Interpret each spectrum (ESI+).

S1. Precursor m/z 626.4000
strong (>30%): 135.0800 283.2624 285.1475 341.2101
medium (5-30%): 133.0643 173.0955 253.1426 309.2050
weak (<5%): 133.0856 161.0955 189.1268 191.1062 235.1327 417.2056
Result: Ion C37H56NO7+, likely [M+NH4]+ of C37H52O7; structure open. Class: Benzene and substituted derivatives. (p = 0.93). Eluted at 22.6 min.
Fragment ions: 133.0643 C9H9O+ | 135.0800 C9H11O+ | 173.0955 C12H13O+ | 191.1062 C12H15O2+ | 235.1327 C14H19O3+ | 253.1426 C14H21O4+ | 283.2624 C18H35O2+ | 285.1475 C18H21O3+ | 309.2050 C18H29O4+ | 341.2101 C22H29O3+

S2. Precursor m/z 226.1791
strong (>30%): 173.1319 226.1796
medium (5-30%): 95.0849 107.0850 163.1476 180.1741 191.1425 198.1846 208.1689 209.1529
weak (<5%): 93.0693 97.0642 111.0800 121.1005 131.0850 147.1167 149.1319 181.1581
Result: Ion formula C13H24NO2+; adduct and structure open. (p = 1.00). Eluted at 24.2 min.
Fragment ions: 93.0693 C7H9+ | 95.0849 C7H11+ | 97.0642 C6H9O+ | 107.0850 C8H11+ | 111.0800 C7H11O+ | 121.1005 C9H13+ | 131.0850 C10H11+ loss of C3H13NO2 | 147.1167 C11H15+ loss of C2H9NO2 | 149.1319 C11H17+ loss of C2H7NO2 | 163.1476 C12H19+ loss of CH5NO2 | 173.1319 C13H17+ loss of 2 H2O + NH3 | 180.1741 C12H22N+ loss of CH2O2 | 181.1581 C12H21O+ loss of CH3NO | 191.1425 C13H19O+ loss of H2O + NH3 | 198.1846 C12H24NO+ loss of CO | 208.1689 C13H22NO+ loss of H2O | 209.1529 C13H21O2+ loss of NH3 | 226.1796 C13H24NO2+ precursor

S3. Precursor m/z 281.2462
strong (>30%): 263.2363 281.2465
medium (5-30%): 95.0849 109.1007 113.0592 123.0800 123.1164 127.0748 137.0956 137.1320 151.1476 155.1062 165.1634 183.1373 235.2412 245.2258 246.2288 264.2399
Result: Ion formula C18H33O2+; adduct and structure open. (p = 1.00). Eluted at 22.4 min.
Fragment ions: 95.0849 C7H11+ | 109.1007 C8H13+ | 113.0592 C6H9O2+ | 123.0800 C8H11O+ | 123.1164 C9H15+ | 127.0748 C7H11O2+ | 137.0956 C9H13O+ | 137.1320 C10H17+ | 151.1476 C11H19+ | 155.1062 C9H15O2+ | 165.1634 C12H21+ | 183.1373 C11H19O2+ loss of C7H14 | 235.2412 C17H31+ loss of CH2O2 | 245.2258 C18H29+ loss of 2 H2O | 263.2363 C18H31O+ loss of H2O | 281.2465 C18H33O2+ precursor

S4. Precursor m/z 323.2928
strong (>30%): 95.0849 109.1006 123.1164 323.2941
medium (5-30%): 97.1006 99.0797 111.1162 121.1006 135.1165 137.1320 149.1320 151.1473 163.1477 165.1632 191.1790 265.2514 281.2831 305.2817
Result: Ion formula C21H39O2+; adduct and structure open. (p = 1.00). Eluted at 21.9 min.
Fragment ions: 95.0849 C7H11+ | 97.1006 C7H13+ | 99.0797 C6H11O+ | 109.1006 C8H13+ | 111.1162 C8H15+ | 121.1006 C9H13+ | 123.1164 C9H15+ | 135.1165 C10H15+ | 137.1320 C10H17+ | 149.1320 C11H17+ | 151.1473 C11H19+ | 163.1477 C12H19+ | 165.1632 C12H21+ | 191.1790 C14H23+ | 265.2514 C18H33O+ loss of C3H6O | 281.2831 C19H37O+ loss of C2H2O | 305.2817 C21H37O+ loss of H2O | 323.2941 C21H39O2+ precursor

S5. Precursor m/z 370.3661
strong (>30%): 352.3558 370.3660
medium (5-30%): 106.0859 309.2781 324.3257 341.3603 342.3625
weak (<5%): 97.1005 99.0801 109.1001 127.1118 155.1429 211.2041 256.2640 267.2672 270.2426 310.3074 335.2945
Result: Ion formula C23H48NO2+; adduct and structure open. (p = 0.96). Eluted at 24.6 min.
Fragment ions: 106.0859 C4H12NO2+ | 127.1118 C8H15O+ | 155.1429 C10H19O+ | 211.2041 C14H27O+ | 267.2672 C18H35O+ | 270.2426 C16H32NO2+ | 324.3257 C21H42NO+ loss of C2H6O | 352.3558 C23H46NO+ loss of H2O | 370.3660 C23H48NO2+ precursor

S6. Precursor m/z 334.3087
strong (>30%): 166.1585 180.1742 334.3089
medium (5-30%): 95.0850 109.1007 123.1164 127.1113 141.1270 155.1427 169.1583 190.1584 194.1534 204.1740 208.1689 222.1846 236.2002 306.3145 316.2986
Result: Ion formula C22H40NO+; adduct and structure open. (p = 0.96). Eluted at 24.4 min.
Fragment ions: 95.0850 C7H11+ | 109.1007 C8H13+ | 123.1164 C9H15+ | 127.1113 C8H15O+ | 141.1270 C9H17O+ | 155.1427 C10H19O+ | 166.1585 C11H20N+ | 169.1583 C11H21O+ | 180.1742 C12H22N+ | 190.1584 C13H20N+ | 194.1534 C12H20NO+ | 204.1740 C14H22N+ | 208.1689 C13H22NO+ | 222.1846 C14H24NO+ | 236.2002 C15H26NO+ loss of C7H14 | 306.3145 C21H40N+ loss of CO | 316.2986 C22H38N+ loss of H2O | 334.3089 C22H40NO+ precursor

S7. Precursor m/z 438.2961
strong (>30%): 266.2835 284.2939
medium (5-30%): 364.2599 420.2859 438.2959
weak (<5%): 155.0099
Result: [M+H]+ of LPE O-16:1, C21H44NO6P; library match, given at the level the spectrum supports. The chain is known only by its carbons and double bonds. (ether lysophosphatidylethanolamine). Eluted at 22.2 min.
Fragment ions: 155.0099 C3H8O5P+ | 266.2835 C18H36N+ | 284.2939 C18H38NO+ | 364.2599 C18H39NO4P+ loss of C3H6O2 | 420.2859 C21H43NO5P+ loss of H2O | 438.2959 C21H45NO6P+ precursor

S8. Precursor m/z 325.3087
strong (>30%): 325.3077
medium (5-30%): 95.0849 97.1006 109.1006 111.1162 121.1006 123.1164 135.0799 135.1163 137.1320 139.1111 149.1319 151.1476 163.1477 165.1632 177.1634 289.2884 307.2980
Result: Ion C21H41O2+, likely [M+H]+ of C21H40O2; structure open. (p = 0.91). Eluted at 24.6 min.
Fragment ions: 95.0849 C7H11+ | 97.1006 C7H13+ | 109.1006 C8H13+ | 111.1162 C8H15+ | 121.1006 C9H13+ | 123.1164 C9H15+ | 135.1163 C10H15+ | 137.1320 C10H17+ | 139.1111 C9H15O+ | 149.1319 C11H17+ | 151.1476 C11H19+ | 163.1477 C12H19+ | 165.1632 C12H21+ | 177.1634 C13H21+ | 289.2884 C21H37+ loss of 2 H2O | 307.2980 C21H39O+ loss of H2O | 325.3077 C21H41O2+ precursor

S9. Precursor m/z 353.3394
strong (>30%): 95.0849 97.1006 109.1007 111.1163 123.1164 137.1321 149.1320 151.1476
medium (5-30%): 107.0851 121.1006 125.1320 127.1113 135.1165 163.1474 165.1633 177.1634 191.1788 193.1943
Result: Ion C23H45O2+, likely [M+H]+ of C23H44O2; structure open. (p = 0.93). Eluted at 24.0 min.
Fragment ions: 95.0849 C7H11+ | 97.1006 C7H13+ | 107.0851 C8H11+ | 109.1007 C8H13+ | 111.1163 C8H15+ | 121.1006 C9H13+ | 123.1164 C9H15+ | 125.1320 C9H17+ | 127.1113 C8H15O+ | 135.1165 C10H15+ | 137.1321 C10H17+ | 149.1320 C11H17+ | 151.1476 C11H19+ | 163.1474 C12H19+ | 165.1633 C12H21+ | 177.1634 C13H21+ | 191.1788 C14H23+ | 193.1943 C14H25+

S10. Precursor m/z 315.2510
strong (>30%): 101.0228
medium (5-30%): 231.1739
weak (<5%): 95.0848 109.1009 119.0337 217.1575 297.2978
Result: Ion C18H35O4+, likely [M+H]+ of C18H34O4; structure open. Class: Fatty Acyls. (p = 0.96). Eluted at 23.0 min.
Fragment ions: 101.0228 C4H5O3+ | 231.1739 C16H23O+ loss of C2H12O3
Structure candidates for C18H34O4 [M+H]+, most likely first: 4-oxo-4-tetradecoxybutanoic acid, CCCCCCCCCCCCCCOC(=O)CCC(=O)O (12%) | something else (88%)

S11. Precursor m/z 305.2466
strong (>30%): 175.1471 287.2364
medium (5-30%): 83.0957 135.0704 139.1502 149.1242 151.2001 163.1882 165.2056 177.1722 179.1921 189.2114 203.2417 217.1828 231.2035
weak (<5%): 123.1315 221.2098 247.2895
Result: Ion formula C20H33O2+; adduct and structure open. (p = 0.99). Eluted at 23.9 min.
Fragment ions: 175.1471 C13H19+ | 287.2364 C20H31O+ loss of H2O
Structure candidates for C20H32O2 [M+H]+, most likely first: mestanolone, CC12CCC(=O)CC1CCC1C2CCC2(C)C1CCC2(C)O (26%) | something else (74%)

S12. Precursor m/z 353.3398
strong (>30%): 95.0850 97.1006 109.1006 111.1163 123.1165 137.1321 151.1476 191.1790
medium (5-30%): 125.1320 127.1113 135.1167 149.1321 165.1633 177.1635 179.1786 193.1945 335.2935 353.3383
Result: Ion C23H45O2+, likely [M+H]+ of C23H44O2; structure open. (p = 0.93). Eluted at 22.9 min.
Fragment ions: 95.0850 C7H11+ | 97.1006 C7H13+ | 109.1006 C8H13+ | 111.1163 C8H15+ | 123.1165 C9H15+ | 125.1320 C9H17+ | 127.1113 C8H15O+ | 135.1167 C10H15+ | 137.1321 C10H17+ | 149.1321 C11H17+ | 151.1476 C11H19+ | 165.1633 C12H21+ | 177.1635 C13H21+ | 179.1786 C13H23+ | 191.1790 C14H23+ | 193.1945 C14H25+ | 353.3383 C23H45O2+ precursor

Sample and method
Sample origin: Homo sapiens
Mass spectrometer: LTQ Orbitrap Velos
Treatment: icMERS-CoV infection
Time: 24 h
Method: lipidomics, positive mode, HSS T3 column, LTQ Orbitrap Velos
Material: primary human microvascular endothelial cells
Extract: MPLEx chloroform phase (lipids)
Dataset: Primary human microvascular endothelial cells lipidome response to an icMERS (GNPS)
Tags: omics, lipidomics, MERS-CoV
